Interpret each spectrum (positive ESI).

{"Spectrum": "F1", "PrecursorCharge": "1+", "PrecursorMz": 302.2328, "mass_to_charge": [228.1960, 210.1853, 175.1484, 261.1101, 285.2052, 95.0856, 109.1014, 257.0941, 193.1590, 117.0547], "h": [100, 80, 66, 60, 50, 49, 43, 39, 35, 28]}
The ion is C16H32NO4+. (p = 0.93). Retention 467 s.
Fragment ions: 95.0856 = C7H11+; 109.1014 = C8H13+; 117.0547 = C5H9O3+; 175.1484 = C13H19+; 193.1590 = C13H21O+; 210.1853 = C13H24NO+ (loss of C3H8O3); 228.1960 = C13H26NO2+ (loss of C3H6O2)

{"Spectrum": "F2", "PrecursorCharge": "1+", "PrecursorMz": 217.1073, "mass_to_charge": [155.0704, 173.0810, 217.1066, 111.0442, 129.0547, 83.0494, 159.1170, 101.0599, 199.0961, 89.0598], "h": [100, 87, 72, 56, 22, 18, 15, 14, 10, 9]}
The ion is C10H17O5+. May be an in-source fragment. (p = 0.99). Retention 468 s.
Fragment ions: 83.0494 = C5H7O+; 89.0598 = C4H9O2+; 101.0599 = C5H9O2+; 111.0442 = C6H7O2+; 129.0547 = C6H9O3+ (loss of C4H8O2); 155.0704 = C8H11O3+ (loss of C2H6O2); 173.0810 = C8H13O4+ (loss of C2H4O); 199.0961 = C10H15O4+ (loss of H2O); 217.1066 = C10H17O5+ (precursor)

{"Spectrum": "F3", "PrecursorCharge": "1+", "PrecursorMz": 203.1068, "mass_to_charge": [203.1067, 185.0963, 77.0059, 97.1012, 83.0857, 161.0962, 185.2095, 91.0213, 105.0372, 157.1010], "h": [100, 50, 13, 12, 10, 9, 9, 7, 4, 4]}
The ion is C13H15O2+. (p = 1.00). Retention 470 s.
Fragment ions: 83.0857 = C6H11+; 157.1010 = C12H13+ (loss of CH2O2); 161.0962 = C11H13O+ (loss of C2H2O); 185.0963 = C13H13O+ (loss of H2O); 203.1067 = C13H15O2+ (precursor)

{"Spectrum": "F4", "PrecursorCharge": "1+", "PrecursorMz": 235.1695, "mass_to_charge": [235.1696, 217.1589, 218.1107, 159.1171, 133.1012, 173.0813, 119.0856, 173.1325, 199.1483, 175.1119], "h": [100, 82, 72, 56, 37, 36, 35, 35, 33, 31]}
The ion is C15H23O2+. (p = 1.00). Retention 471 s.
Fragment ions: 119.0856 = C9H11+; 133.1012 = C10H13+; 159.1171 = C12H15+ (loss of C3H8O2); 173.1325 = C13H17+ (loss of C2H6O2); 175.1119 = C12H15O+ (loss of C3H8O); 199.1483 = C15H19+ (loss of 2 H2O); 217.1589 = C15H21O+ (loss of H2O); 235.1696 = C15H23O2+ (precursor)

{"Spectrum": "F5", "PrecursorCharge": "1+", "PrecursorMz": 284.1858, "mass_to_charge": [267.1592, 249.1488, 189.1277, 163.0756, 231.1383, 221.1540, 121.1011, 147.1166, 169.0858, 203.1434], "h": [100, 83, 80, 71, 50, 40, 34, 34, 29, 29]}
The ion is C15H26NO4+. (p = 1.00). Retention 473 s.
Fragment ions: 121.1011 = C9H13+; 147.1166 = C11H15+; 169.0858 = C9H13O3+; 189.1277 = C13H17O+ (loss of C2H9NO3); 203.1434 = C14H19O+ (loss of CH7NO3); 221.1540 = C14H21O2+ (loss of CH5NO2); 231.1383 = C15H19O2+ (loss of 2 H2O + NH3); 249.1488 = C15H21O3+ (loss of H2O + NH3); 267.1592 = C15H23O4+ (loss of NH3)

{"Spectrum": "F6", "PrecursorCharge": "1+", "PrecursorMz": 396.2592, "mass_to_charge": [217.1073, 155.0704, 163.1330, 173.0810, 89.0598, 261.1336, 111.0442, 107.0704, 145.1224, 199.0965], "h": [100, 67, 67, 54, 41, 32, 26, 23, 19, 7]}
Ion C18H38NO8+, likely [M+NH4]+ of C18H34O8; structure open. (p = 1.00). Retention 474 s.
Fragment ions: 89.0598 = C4H9O2+; 107.0704 = C4H11O3+; 111.0442 = C6H7O2+; 145.1224 = C8H17O2+; 155.0704 = C8H11O3+; 163.1330 = C8H19O3+; 173.0810 = C8H13O4+; 199.0965 = C10H15O4+; 217.1073 = C10H17O5+
Possible structures for C18H34O8 [M+NH4]+ (probability): CCCCOCCOCCOC(=O)CCCCC(=O)OCCOCCO (in silico) (0.19); none of these (0.81)

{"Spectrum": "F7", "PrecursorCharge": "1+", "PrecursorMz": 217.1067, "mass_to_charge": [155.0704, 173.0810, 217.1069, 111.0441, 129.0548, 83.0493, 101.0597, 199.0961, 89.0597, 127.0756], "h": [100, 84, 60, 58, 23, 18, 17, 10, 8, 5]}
The ion is C10H17O5+. May be an in-source fragment. (p = 0.99). Retention 476 s.
Fragment ions: 83.0493 = C5H7O+; 89.0597 = C4H9O2+; 101.0597 = C5H9O2+; 111.0441 = C6H7O2+; 127.0756 = C7H11O2+ (loss of C3H6O3); 129.0548 = C6H9O3+ (loss of C4H8O2); 155.0704 = C8H11O3+ (loss of C2H6O2); 173.0810 = C8H13O4+ (loss of C2H4O); 199.0961 = C10H15O4+ (loss of H2O); 217.1069 = C10H17O5+ (precursor)

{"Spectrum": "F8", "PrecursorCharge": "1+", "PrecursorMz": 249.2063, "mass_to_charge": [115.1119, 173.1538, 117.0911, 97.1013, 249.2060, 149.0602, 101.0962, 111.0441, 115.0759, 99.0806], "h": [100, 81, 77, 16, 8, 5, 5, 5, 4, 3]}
Ion C13H29O4+, likely [M+H]+ of C13H28O4; structure open. Class: Organooxygen compounds. (p = 0.98). Retention 492 s.
Fragment ions: 97.1013 = C7H13+; 101.0962 = C6H13O+; 115.0759 = C6H11O2+; 115.1119 = C7H15O+; 117.0911 = C6H13O2+; 173.1538 = C10H21O2+ (loss of C3H8O2); 249.2060 = C13H29O4+ (precursor)

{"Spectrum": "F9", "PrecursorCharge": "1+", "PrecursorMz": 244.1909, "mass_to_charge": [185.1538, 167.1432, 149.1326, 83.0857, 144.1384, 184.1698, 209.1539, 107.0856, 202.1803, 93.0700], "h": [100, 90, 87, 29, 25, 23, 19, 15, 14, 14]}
The ion is C13H26NO3+. (p = 1.00). Retention 497 s.
Fragment ions: 83.0857 = C6H11+; 93.0700 = C7H9+; 107.0856 = C8H11+; 144.1384 = C8H18NO+; 149.1326 = C11H17+ (loss of C2H9NO3); 167.1432 = C11H19O+ (loss of C2H7NO2); 184.1698 = C11H22NO+ (loss of C2H4O2); 185.1538 = C11H21O2+ (loss of C2H5NO); 202.1803 = C11H24NO2+ (loss of C2H2O); 209.1539 = C13H21O2+ (loss of H2O + NH3)

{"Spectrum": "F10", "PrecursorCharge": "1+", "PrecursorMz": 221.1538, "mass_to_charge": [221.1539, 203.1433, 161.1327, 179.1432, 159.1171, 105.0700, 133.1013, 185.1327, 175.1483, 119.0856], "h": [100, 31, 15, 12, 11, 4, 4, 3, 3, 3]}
The ion is C14H21O2+. (p = 0.99). Retention 499 s.
Fragment ions: 105.0700 = C8H9+; 119.0856 = C9H11+; 133.1013 = C10H13+ (loss of C4H8O2); 159.1171 = C12H15+ (loss of C2H6O2); 161.1327 = C12H17+ (loss of C2H4O2); 175.1483 = C13H19+ (loss of CH2O2); 179.1432 = C12H19O+ (loss of C2H2O); 185.1327 = C14H17+ (loss of 2 H2O); 203.1433 = C14H19O+ (loss of H2O); 221.1539 = C14H21O2+ (precursor)

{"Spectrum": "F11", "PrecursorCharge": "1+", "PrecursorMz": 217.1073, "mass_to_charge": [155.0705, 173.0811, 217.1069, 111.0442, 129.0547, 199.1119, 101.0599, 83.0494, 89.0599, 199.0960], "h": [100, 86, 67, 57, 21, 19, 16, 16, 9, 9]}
Best ion formula, uncertain: C10H17O5+. (p = 0.76). Retention 500 s.
Fragment ions: 83.0494 = C5H7O+; 89.0599 = C4H9O2+; 101.0599 = C5H9O2+; 111.0442 = C6H7O2+; 129.0547 = C6H9O3+ (loss of C4H8O2); 155.0705 = C8H11O3+ (loss of C2H6O2); 173.0811 = C8H13O4+ (loss of C2H4O); 199.0960 = C10H15O4+ (loss of H2O); 217.1069 = C10H17O5+ (precursor)

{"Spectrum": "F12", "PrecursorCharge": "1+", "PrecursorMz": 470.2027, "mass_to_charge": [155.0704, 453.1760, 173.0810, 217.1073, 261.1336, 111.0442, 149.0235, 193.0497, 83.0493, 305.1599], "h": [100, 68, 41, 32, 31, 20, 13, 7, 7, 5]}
Ion C22H32NO10+, likely [M+NH4]+ of C22H28O10; structure open. (p = 0.93). Retention 500 s.
Fragment ions: 83.0493 = C5H7O+; 111.0442 = C6H7O2+; 149.0235 = C8H5O3+; 155.0704 = C8H11O3+; 173.0810 = C8H13O4+; 193.0497 = C10H9O4+; 217.1073 = C10H17O5+; 261.1336 = C12H21O6+; 305.1599 = C14H25O7+; 453.1760 = C22H29O10+ (loss of NH3)
Possible structures for C22H28O10 [M+NH4]+ (probability): O=C1CCCCC(=O)OCCOCCOC(=O)c2ccccc2C(=O)OCCOCCO1 (0.43); O=C1CCCCC(=O)OCCOCCOC(=O)c2cccc(c2)C(=O)OCCOCCO1 (0.05); O=C1CCCCC(=O)OCCOC(=O)c2ccccc2C(=O)OCCOCCOCCO1 (in silico) (0.04); none of these (0.48)

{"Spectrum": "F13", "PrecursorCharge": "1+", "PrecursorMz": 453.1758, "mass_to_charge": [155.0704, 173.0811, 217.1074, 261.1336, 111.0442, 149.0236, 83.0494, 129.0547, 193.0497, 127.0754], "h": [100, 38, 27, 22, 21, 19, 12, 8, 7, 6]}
Best ion formula, uncertain: C22H29O10+. (p = 0.85). Retention 501 s.
Fragment ions: 83.0494 = C5H7O+; 111.0442 = C6H7O2+; 127.0754 = C7H11O2+; 129.0547 = C6H9O3+; 149.0236 = C8H5O3+; 155.0704 = C8H11O3+; 173.0811 = C8H13O4+; 193.0497 = C10H9O4+; 217.1074 = C10H17O5+; 261.1336 = C12H21O6+

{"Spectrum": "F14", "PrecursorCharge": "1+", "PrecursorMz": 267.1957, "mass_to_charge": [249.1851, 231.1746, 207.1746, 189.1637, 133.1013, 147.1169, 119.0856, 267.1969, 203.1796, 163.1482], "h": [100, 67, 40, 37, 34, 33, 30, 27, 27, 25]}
Ion C16H27O3+, likely [M+H]+ of C16H26O3; structure open. (p = 0.87). Retention 502 s.
Fragment ions: 119.0856 = C9H11+; 133.1013 = C10H13+; 147.1169 = C11H15+; 163.1482 = C12H19+; 189.1637 = C14H21+ (loss of C2H6O3); 203.1796 = C15H23+ (loss of CH2O2 + H2O); 207.1746 = C14H23O+ (loss of C2H4O2); 231.1746 = C16H23O+ (loss of 2 H2O); 249.1851 = C16H25O2+ (loss of H2O); 267.1969 = C16H27O3+ (precursor)

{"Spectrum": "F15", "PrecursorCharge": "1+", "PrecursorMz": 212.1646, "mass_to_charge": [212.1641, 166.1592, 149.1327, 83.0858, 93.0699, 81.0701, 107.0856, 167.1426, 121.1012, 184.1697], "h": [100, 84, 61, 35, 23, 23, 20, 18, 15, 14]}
The ion is C12H22NO2+. (p = 1.00). Retention 505 s.
Fragment ions: 81.0701 = C6H9+; 83.0858 = C6H11+; 93.0699 = C7H9+; 107.0856 = C8H11+; 121.1012 = C9H13+ (loss of C3H9NO2); 149.1327 = C11H17+ (loss of CH5NO2); 166.1592 = C11H20N+ (loss of CH2O2); 167.1426 = C11H19O+ (loss of CH3NO); 184.1697 = C11H22NO+ (loss of CO); 212.1641 = C12H22NO2+ (precursor)

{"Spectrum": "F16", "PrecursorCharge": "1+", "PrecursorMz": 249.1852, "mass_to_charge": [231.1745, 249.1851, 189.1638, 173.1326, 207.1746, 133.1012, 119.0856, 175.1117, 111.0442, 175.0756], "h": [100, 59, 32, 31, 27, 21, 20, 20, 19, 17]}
The ion is C16H25O2+. (p = 1.00). Retention 506 s.
Fragment ions: 111.0442 = C6H7O2+; 119.0856 = C9H11+; 133.1012 = C10H13+; 173.1326 = C13H17+ (loss of C3H8O2); 175.1117 = C12H15O+ (loss of C4H10O); 189.1638 = C14H21+ (loss of C2H4O2); 207.1746 = C14H23O+ (loss of C2H2O); 231.1745 = C16H23O+ (loss of H2O); 249.1851 = C16H25O2+ (precursor)

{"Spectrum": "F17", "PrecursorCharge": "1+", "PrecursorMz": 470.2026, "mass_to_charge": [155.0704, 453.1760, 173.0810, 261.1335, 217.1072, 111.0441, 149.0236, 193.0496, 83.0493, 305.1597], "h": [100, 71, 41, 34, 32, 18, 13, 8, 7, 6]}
Ion C22H32NO10+, likely [M+NH4]+ of C22H28O10; structure open. (p = 0.93). Retention 506 s.
Fragment ions: 83.0493 = C5H7O+; 111.0441 = C6H7O2+; 149.0236 = C8H5O3+; 155.0704 = C8H11O3+; 173.0810 = C8H13O4+; 193.0496 = C10H9O4+; 217.1072 = C10H17O5+; 261.1335 = C12H21O6+; 305.1597 = C14H25O7+; 453.1760 = C22H29O10+ (loss of NH3)
Possible structures for C22H28O10 [M+NH4]+ (probability): O=C1CCCCC(=O)OCCOCCOC(=O)c2ccccc2C(=O)OCCOCCO1 (0.43); O=C1CCCCC(=O)OCCOCCOC(=O)c2cccc(c2)C(=O)OCCOCCO1 (0.05); O=C1CCCCC(=O)OCCOC(=O)c2ccccc2C(=O)OCCOCCOCCO1 (in silico) (0.04); none of these (0.48)

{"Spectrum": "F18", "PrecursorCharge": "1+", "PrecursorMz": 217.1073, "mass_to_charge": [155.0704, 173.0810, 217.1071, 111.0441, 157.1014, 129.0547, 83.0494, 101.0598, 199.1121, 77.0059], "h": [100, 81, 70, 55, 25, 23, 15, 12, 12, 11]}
Best ion formula, uncertain: C10H17O5+. May be an in-source fragment. (p = 0.76). Retention 506 s.
Fragment ions: 83.0494 = C5H7O+; 101.0598 = C5H9O2+; 111.0441 = C6H7O2+; 129.0547 = C6H9O3+ (loss of C4H8O2); 155.0704 = C8H11O3+ (loss of C2H6O2); 173.0810 = C8H13O4+ (loss of C2H4O); 217.1071 = C10H17O5+ (precursor)

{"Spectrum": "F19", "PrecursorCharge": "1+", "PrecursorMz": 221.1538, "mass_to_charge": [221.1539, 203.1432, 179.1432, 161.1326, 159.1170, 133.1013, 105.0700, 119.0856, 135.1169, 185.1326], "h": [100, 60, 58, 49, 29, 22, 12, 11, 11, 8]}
The ion is C14H21O2+. May be an in-source fragment. (p = 0.99). Retention 508 s.
Fragment ions: 105.0700 = C8H9+; 119.0856 = C9H11+; 133.1013 = C10H13+ (loss of C4H8O2); 135.1169 = C10H15+ (loss of C4H6O2); 159.1170 = C12H15+ (loss of C2H6O2); 161.1326 = C12H17+ (loss of C2H4O2); 179.1432 = C12H19O+ (loss of C2H2O); 185.1326 = C14H17+ (loss of 2 H2O); 203.1432 = C14H19O+ (loss of H2O); 221.1539 = C14H21O2+ (precursor)

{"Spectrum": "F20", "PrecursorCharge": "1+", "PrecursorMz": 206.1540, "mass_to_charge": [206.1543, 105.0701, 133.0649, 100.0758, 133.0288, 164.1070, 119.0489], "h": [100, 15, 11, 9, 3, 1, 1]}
Ion C13H20NO+, likely [M+H]+ of C13H19NO; structure open. (p = 0.97). Retention 509 s.
Fragment ions: 100.0758 = C5H10NO+; 105.0701 = C8H9+; 133.0649 = C9H9O+ (loss of C4H11N); 164.1070 = C10H14NO+ (loss of C3H6); 206.1543 = C13H20NO+ (precursor)

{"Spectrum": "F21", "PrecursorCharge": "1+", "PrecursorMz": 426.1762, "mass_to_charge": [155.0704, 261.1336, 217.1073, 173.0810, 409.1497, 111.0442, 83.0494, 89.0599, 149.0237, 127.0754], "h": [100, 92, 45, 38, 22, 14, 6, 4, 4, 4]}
Ion C20H28NO9+, likely [M+NH4]+ of C20H24O9; structure open. (p = 0.99). Retention 509 s.
Fragment ions: 83.0494 = C5H7O+; 89.0599 = C4H9O2+; 111.0442 = C6H7O2+; 155.0704 = C8H11O3+; 173.0810 = C8H13O4+; 217.1073 = C10H17O5+; 261.1336 = C12H21O6+; 409.1497 = C20H25O9+ (loss of NH3)
Possible structures for C20H24O9 [M+NH4]+ (probability): O=C1CCCCC(=O)OCCOC(=O)c2ccccc2C(=O)OCCOCCO1 (0.42); O=C1CCCCC(=O)OCCOC(=O)c2cccc(c2)C(=O)OCCOCCO1 (0.12); none of these (0.46)

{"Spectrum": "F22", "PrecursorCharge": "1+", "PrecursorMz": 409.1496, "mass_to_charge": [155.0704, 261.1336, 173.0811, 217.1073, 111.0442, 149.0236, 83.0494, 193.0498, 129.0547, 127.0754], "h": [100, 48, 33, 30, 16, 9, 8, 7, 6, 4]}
The ion is C20H25O9+. Class: Carboxylic acids and derivatives. (p = 0.98). Retention 509 s.
Fragment ions: 83.0494 = C5H7O+; 111.0442 = C6H7O2+; 127.0754 = C7H11O2+; 129.0547 = C6H9O3+; 149.0236 = C8H5O3+; 155.0704 = C8H11O3+; 173.0811 = C8H13O4+; 193.0498 = C10H9O4+; 217.1073 = C10H17O5+; 261.1336 = C12H21O6+

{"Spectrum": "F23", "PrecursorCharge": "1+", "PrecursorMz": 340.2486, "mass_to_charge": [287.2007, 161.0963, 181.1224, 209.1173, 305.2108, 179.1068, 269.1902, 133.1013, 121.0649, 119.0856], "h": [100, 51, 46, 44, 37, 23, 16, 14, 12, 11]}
The ion is C19H34NO4+. (p = 1.00). Retention 513 s.
Fragment ions: 119.0856 = C9H11+; 121.0649 = C8H9O+; 133.1013 = C10H13+; 161.0963 = C11H13O+; 179.1068 = C11H15O2+; 181.1224 = C11H17O2+; 209.1173 = C12H17O3+; 269.1902 = C19H25O+ (loss of H9NO3); 287.2007 = C19H27O2+ (loss of 2 H2O + NH3); 305.2108 = C19H29O3+ (loss of H2O + NH3)

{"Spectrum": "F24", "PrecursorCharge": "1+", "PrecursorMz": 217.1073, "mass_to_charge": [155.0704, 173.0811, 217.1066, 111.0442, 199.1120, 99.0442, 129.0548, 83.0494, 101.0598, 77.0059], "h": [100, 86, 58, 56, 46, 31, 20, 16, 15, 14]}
Best ion formula, uncertain: C10H17O5+. (p = 0.82). Retention 514 s.
Fragment ions: 83.0494 = C5H7O+; 99.0442 = C5H7O2+; 101.0598 = C5H9O2+; 111.0442 = C6H7O2+; 129.0548 = C6H9O3+ (loss of C4H8O2); 155.0704 = C8H11O3+ (loss of C2H6O2); 173.0811 = C8H13O4+ (loss of C2H4O); 217.1066 = C10H17O5+ (precursor)

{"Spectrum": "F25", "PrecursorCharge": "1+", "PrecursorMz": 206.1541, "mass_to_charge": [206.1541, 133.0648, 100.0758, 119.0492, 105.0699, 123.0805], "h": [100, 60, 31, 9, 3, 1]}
Ion C13H20NO+, likely [M+H]+ of C13H19NO; structure open. (p = 0.99). Retention 514 s.
Fragment ions: 100.0758 = C5H10NO+; 105.0699 = C8H9+; 119.0492 = C8H7O+ (loss of C5H13N); 133.0648 = C9H9O+ (loss of C4H11N); 206.1541 = C13H20NO+ (precursor)

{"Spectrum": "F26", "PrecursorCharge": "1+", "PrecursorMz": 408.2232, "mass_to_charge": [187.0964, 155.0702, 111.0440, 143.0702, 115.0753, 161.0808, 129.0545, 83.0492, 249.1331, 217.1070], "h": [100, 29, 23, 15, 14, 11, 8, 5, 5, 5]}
Ion C18H34NO9+, likely [M+NH4]+ of C18H30O9; structure open. (p = 0.99). Retention 516 s.
Fragment ions: 83.0492 = C5H7O+; 111.0440 = C6H7O2+; 115.0753 = C6H11O2+; 129.0545 = C6H9O3+; 143.0702 = C7H11O3+; 155.0702 = C8H11O3+; 161.0808 = C7H13O4+; 187.0964 = C9H15O4+; 217.1070 = C10H17O5+; 249.1331 = C11H21O6+
Possible structures for C18H30O9 [M+NH4]+ (probability): COC(=O)CCCCC(=O)OCCOCCOC(=O)CCCCC(=O)OC (in silico) (0.16); CCCC(C(=O)OC)C(=O)OCCOCCOC(=O)C(CCC)C(=O)OC (0.05); COC(=O)C(C(=O)OCCOCCOC(=O)C(C(=O)OC)C(C)C)C(C)C (0.05); none of these (0.74)

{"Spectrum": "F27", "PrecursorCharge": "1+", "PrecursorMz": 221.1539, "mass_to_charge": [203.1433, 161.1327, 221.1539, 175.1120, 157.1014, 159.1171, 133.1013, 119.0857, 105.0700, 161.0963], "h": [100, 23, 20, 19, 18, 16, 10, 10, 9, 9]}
The ion is C14H21O2+. (p = 0.99). Retention 521 s.
Fragment ions: 105.0700 = C8H9+; 119.0857 = C9H11+; 133.1013 = C10H13+ (loss of C4H8O2); 157.1014 = C12H13+ (loss of C2H8O2); 159.1171 = C12H15+ (loss of C2H6O2); 161.0963 = C11H13O+ (loss of C3H8O); 161.1327 = C12H17+ (loss of C2H4O2); 175.1120 = C12H15O+ (loss of C2H6O); 203.1433 = C14H19O+ (loss of H2O); 221.1539 = C14H21O2+ (precursor)

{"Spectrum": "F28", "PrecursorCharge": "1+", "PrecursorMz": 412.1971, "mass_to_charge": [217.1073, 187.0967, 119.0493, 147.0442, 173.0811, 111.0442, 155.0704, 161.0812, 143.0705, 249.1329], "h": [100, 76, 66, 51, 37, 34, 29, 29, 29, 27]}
Ion C20H30NO8+, likely [M+NH4]+ of C20H26O8; structure open. (p = 0.98). Retention 526 s.
Fragment ions: 111.0442 = C6H7O2+; 119.0493 = C8H7O+; 143.0705 = C7H11O3+; 147.0442 = C9H7O2+; 155.0704 = C8H11O3+; 161.0812 = C7H13O4+; 173.0811 = C8H13O4+; 187.0967 = C9H15O4+; 217.1073 = C10H17O5+; 249.1329 = C11H21O6+

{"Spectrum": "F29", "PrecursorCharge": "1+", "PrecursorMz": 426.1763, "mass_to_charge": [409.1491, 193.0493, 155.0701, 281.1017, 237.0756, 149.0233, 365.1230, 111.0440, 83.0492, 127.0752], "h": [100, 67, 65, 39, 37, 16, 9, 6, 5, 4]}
Ion C20H28NO9+, likely [M+NH4]+ of C20H24O9; structure open. (p = 0.94). Retention 528 s.
Fragment ions: 83.0492 = C5H7O+; 111.0440 = C6H7O2+; 127.0752 = C7H11O2+; 149.0233 = C8H5O3+; 155.0701 = C8H11O3+; 193.0493 = C10H9O4+; 237.0756 = C12H13O5+; 281.1017 = C14H17O6+; 365.1230 = C18H21O8+ (loss of C2H7NO); 409.1491 = C20H25O9+ (loss of NH3)
Possible structures for C20H24O9 [M+NH4]+ (probability): O=C1CCCCC(=O)OCCOC(=O)c2cccc(c2)C(=O)OCCOCCO1 (0.10); O=C1CCCCC(=O)OCCOC(=O)c2ccccc2C(=O)OCCOCCO1 (0.05); none of these (0.85)

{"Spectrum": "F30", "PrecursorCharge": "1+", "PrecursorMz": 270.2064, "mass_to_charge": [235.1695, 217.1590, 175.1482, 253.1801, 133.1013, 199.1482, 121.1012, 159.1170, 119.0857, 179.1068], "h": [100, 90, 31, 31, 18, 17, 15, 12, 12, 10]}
Ion C15H28NO3+, likely [M+NH4]+ of C15H24O3; structure open. (p = 1.00). Retention 531 s.
Fragment ions: 119.0857 = C9H11+; 121.1012 = C9H13+; 133.1013 = C10H13+; 159.1170 = C12H15+; 175.1482 = C13H19+ (loss of C2H9NO3); 199.1482 = C15H19+ (loss of H9NO3); 217.1590 = C15H21O+ (loss of 2 H2O + NH3); 235.1695 = C15H23O2+ (loss of H2O + NH3); 253.1801 = C15H25O3+ (loss of NH3)

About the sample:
Source given for the study: environmental samples
Mass spectrometer: Q Exactive
Setting: coral reef
Material: reef water dissolved organic matter
Data set: Moorea2021 Diel PearlJam Recharge
